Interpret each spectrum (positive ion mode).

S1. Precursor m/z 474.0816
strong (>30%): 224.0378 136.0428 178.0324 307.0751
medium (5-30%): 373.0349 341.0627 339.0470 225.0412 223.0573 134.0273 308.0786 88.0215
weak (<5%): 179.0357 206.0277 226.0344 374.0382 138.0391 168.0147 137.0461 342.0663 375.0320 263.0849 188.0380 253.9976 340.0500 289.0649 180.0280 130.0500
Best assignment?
Likely formula C18H23N3O6S3 ([M+H]+, ion C18H24N3O6S3+). Estimated probability 0.98. It comes off at 637 s.
Peak formulas, by exact mass: 373.0349 C14H17N2O4S3+; 341.0627 C14H17N2O4S2+; 339.0470 C14H15N2O4S2+; 307.0751 C14H15N2O4S+; 226.0344 C9H8NO6+; 224.0378 C10H10NO3S+; 206.0277 C10H8NO2S+; 178.0324 C9H8NOS+; 136.0428 C4H10NO2S+; 134.0273 C4H8NO2S+; 88.0215 C3H6NS+

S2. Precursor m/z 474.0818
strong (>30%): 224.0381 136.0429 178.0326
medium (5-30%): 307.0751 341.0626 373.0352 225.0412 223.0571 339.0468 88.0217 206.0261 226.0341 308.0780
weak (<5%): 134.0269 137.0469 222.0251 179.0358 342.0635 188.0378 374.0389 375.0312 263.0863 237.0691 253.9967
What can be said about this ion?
Likely formula C18H23N3O6S3 ([M+H]+, ion C18H24N3O6S3+). Class: Carboxylic acids and derivatives. Estimated probability 0.97. It comes off at 631 s.
Peak formulas, by exact mass: 373.0352 C14H17N2O4S3+; 341.0626 C14H17N2O4S2+; 339.0468 C14H15N2O4S2+; 307.0751 C14H15N2O4S+; 226.0341 C9H8NO6+; 224.0381 C10H10NO3S+; 178.0326 C9H8NOS+; 136.0429 C4H10NO2S+; 134.0269 C4H8NO2S+; 88.0217 C3H6NS+

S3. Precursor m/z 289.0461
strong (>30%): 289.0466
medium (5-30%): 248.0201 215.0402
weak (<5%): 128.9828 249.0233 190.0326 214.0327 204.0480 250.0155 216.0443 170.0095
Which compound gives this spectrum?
The ion is C14H13N2OS2+. Class: Azoles. Estimated probability 0.98. It comes off at 638 s.
Peak formulas, by exact mass: 289.0466 C14H13N2OS2+ precursor; 248.0201 C12H10NOS2+ loss of C2H3N; 215.0402 C12H9NOS+•; 214.0327 C12H8NOS+ loss of C2H5NS; 204.0480 C11H10NOS+ loss of C3H3NS; 128.9828 C5H5S2+

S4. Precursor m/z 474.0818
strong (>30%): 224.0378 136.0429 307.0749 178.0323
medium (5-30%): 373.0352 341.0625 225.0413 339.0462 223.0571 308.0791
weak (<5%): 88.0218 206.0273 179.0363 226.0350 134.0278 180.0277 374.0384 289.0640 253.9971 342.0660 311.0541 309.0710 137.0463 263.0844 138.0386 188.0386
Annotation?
Likely formula C18H23N3O6S3 ([M+H]+, ion C18H24N3O6S3+). Class: Carboxylic acids and derivatives. Estimated probability 0.98. It comes off at 633 s.
Peak formulas, by exact mass: 373.0352 C14H17N2O4S3+; 341.0625 C14H17N2O4S2+; 339.0462 C14H15N2O4S2+; 307.0749 C14H15N2O4S+; 224.0378 C10H10NO3S+; 206.0273 C10H8NO2S+; 178.0323 C9H8NOS+; 136.0429 C4H10NO2S+; 88.0218 C3H6NS+

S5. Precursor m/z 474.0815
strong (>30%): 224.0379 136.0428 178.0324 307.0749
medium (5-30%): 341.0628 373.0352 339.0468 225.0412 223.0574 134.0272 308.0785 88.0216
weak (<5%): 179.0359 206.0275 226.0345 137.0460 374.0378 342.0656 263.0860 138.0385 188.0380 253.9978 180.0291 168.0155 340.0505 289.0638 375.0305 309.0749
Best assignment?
Likely formula C18H23N3O6S3 ([M+H]+, ion C18H24N3O6S3+). Class: Carboxylic acids and derivatives. Estimated probability 0.98. It comes off at 635 s.
Peak formulas, by exact mass: 373.0352 C14H17N2O4S3+; 341.0628 C14H17N2O4S2+; 339.0468 C14H15N2O4S2+; 307.0749 C14H15N2O4S+; 226.0345 C9H8NO6+; 224.0379 C10H10NO3S+; 206.0275 C10H8NO2S+; 178.0324 C9H8NOS+; 136.0428 C4H10NO2S+; 134.0272 C4H8NO2S+; 88.0216 C3H6NS+

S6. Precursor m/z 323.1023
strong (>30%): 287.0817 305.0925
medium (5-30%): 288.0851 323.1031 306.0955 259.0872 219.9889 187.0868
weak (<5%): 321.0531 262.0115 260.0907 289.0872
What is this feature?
Likely formula C18H14N2O4 ([M+H]+, ion C18H15N2O4+). Estimated probability 0.94. It comes off at 617 s.
Peak formulas, by exact mass: 323.1031 C18H15N2O4+ precursor; 305.0925 C18H13N2O3+ loss of H2O; 287.0817 C18H11N2O2+ loss of 2 H2O; 259.0872 C17H11N2O+ loss of CH2O2 + H2O; 187.0868 C11H11N2O+

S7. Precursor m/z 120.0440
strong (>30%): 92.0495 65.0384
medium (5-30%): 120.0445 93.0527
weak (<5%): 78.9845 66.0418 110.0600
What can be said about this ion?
The ion is C7H6NO+. Estimated probability 1.00. It comes off at 651 s.
Peak formulas, by exact mass: 120.0445 C7H6NO+ precursor; 92.0495 C6H6N+ loss of CO; 65.0384 C5H5+ loss of C2HNO

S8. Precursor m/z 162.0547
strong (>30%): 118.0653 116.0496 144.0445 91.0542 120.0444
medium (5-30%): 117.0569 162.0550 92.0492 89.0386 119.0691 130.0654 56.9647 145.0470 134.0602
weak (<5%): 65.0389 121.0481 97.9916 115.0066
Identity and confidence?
C9H7NO2, [M+H]+: Indole-3-carboxylic acid or an isomer (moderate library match). c12ccccc1[nH]cc2C(=O)O. It comes off at 653 s.
Peak formulas, by exact mass: 162.0550 C9H8NO2+ precursor; 144.0445 C9H6NO+ loss of H2O; 118.0653 C8H8N+ loss of CO2; 117.0569 C8H7N+•; 116.0496 C8H6N+ loss of CH2O2; 91.0542 C7H7+ loss of C2HNO2; 89.0386 C7H5+ loss of C2H3NO2; 65.0389 C5H5+ loss of C4H3NO2

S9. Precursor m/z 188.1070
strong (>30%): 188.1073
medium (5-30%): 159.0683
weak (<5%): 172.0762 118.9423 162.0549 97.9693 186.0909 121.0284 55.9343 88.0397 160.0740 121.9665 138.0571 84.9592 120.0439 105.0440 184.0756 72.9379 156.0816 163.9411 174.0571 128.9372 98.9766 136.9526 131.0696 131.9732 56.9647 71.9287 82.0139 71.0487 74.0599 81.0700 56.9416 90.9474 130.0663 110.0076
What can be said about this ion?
Likely formula C12H13NO ([M+H]+, ion C12H14NO+). Class: Quinolines and derivatives. Estimated probability 0.90. It comes off at 628 s.
Candidates for C12H13NO [M+H]+, with the chance of each: 2-propylquinolin-4-ol, CCCc1cc(=O)c2ccccc2[nH]1, p=0.38; not listed, p=0.62
Peak formulas, by exact mass: 188.1073 C12H14NO+ precursor; 172.0762 C11H10NO+ loss of CH4; 159.0683 C10H9NO+•; 156.0816 C11H10N+ loss of CH4O; 120.0439 C7H6NO+ loss of C5H8

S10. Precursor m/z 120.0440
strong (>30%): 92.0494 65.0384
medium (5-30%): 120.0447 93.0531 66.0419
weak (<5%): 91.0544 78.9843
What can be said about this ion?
The ion is C7H6NO+. Estimated probability 1.00. It comes off at 653 s.
Peak formulas, by exact mass: 120.0447 C7H6NO+ precursor; 92.0494 C6H6N+ loss of CO; 65.0384 C5H5+ loss of C2HNO

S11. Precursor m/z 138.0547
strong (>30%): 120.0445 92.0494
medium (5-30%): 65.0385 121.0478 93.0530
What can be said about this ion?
The ion is C7H8NO2+. Class: Benzene and substituted derivatives. Estimated probability 1.00. It comes off at 650 s.
Peak formulas, by exact mass: 120.0445 C7H6NO+ loss of H2O; 92.0494 C6H6N+ loss of CH2O2; 65.0385 C5H5+ loss of C2H3NO2

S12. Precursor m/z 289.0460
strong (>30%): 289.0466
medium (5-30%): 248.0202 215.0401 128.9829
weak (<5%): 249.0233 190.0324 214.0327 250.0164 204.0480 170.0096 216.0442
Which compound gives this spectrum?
The ion is C14H13N2OS2+. Class: Azoles. Estimated probability 0.98. It comes off at 643 s.
Peak formulas, by exact mass: 289.0466 C14H13N2OS2+ precursor; 248.0202 C12H10NOS2+ loss of C2H3N; 215.0401 C12H9NOS+•; 214.0327 C12H8NOS+ loss of C2H5NS; 204.0480 C11H10NOS+ loss of C3H3NS; 170.0096 C7H8NS2+; 128.9829 C5H5S2+

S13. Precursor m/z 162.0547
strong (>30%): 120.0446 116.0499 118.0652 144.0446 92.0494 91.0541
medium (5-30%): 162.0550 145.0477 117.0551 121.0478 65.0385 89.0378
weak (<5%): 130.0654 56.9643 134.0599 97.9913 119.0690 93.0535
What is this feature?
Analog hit: Indolelactic acid | O=C(O)C(O)Cc1c[nH]c2ccccc12 | [M+H-H2O]+ | delta -26.0157 | -C2H2. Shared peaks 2, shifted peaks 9. Ion formula C9H8NO2+. The link is tentative. It comes off at 651 s.
Peak formulas, by exact mass: 162.0550 C9H8NO2+ precursor; 144.0446 C9H6NO+ loss of H2O; 120.0446 C7H6NO+ loss of C2H2O; 118.0652 C8H8N+ loss of CO2; 116.0499 C8H6N+ loss of CH2O2; 92.0494 C6H6N+ loss of C3H2O2; 91.0541 C7H7+ loss of C2HNO2; 89.0378 C7H5+ loss of C2H3NO2; 65.0385 C5H5+ loss of C4H3NO2

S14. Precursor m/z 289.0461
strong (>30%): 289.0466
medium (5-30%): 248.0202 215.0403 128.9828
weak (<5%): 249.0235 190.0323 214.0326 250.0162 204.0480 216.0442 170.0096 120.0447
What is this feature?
The ion is C14H13N2OS2+. Estimated probability 0.98. It comes off at 645 s.
Peak formulas, by exact mass: 289.0466 C14H13N2OS2+ precursor; 248.0202 C12H10NOS2+ loss of C2H3N; 215.0403 C12H9NOS+•; 214.0326 C12H8NOS+ loss of C2H5NS; 204.0480 C11H10NOS+ loss of C3H3NS; 170.0096 C7H8NS2+; 128.9828 C5H5S2+

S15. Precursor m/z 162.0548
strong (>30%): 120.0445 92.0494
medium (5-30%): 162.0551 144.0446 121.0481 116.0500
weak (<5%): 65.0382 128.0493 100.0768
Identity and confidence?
The ion is C9H8NO2+. Estimated probability 1.00. It comes off at 647 s.
Peak formulas, by exact mass: 162.0551 C9H8NO2+ precursor; 144.0446 C9H6NO+ loss of H2O; 120.0445 C7H6NO+ loss of C2H2O; 116.0500 C8H6N+ loss of CH2O2; 92.0494 C6H6N+ loss of C3H2O2

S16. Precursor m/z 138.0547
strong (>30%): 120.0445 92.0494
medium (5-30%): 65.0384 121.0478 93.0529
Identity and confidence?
The ion is C7H8NO2+. Class: Benzene and substituted derivatives. Estimated probability 1.00. It comes off at 647 s.
Peak formulas, by exact mass: 120.0445 C7H6NO+ loss of H2O; 92.0494 C6H6N+ loss of CH2O2; 65.0384 C5H5+ loss of C2H3NO2

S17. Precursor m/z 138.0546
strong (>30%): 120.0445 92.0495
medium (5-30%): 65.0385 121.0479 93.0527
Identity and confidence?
The ion is C7H8NO2+. Class: Benzene and substituted derivatives. Estimated probability 1.00. It comes off at 648 s.
Peak formulas, by exact mass: 120.0445 C7H6NO+ loss of H2O; 92.0495 C6H6N+ loss of CH2O2; 65.0385 C5H5+ loss of C2H3NO2

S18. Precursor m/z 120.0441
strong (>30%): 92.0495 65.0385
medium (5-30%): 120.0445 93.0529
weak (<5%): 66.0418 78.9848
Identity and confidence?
The ion is C7H6NO+. Estimated probability 1.00. It comes off at 646 s.
Peak formulas, by exact mass: 120.0445 C7H6NO+ precursor; 92.0495 C6H6N+ loss of CO; 65.0385 C5H5+ loss of C2HNO

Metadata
Organism: Pseudomonas aeruginosa
Mass spectrometer: maXis
Preparation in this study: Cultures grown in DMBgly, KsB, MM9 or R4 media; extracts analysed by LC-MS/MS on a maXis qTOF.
Medium: DMBgly
Strain: TUEPA
Project: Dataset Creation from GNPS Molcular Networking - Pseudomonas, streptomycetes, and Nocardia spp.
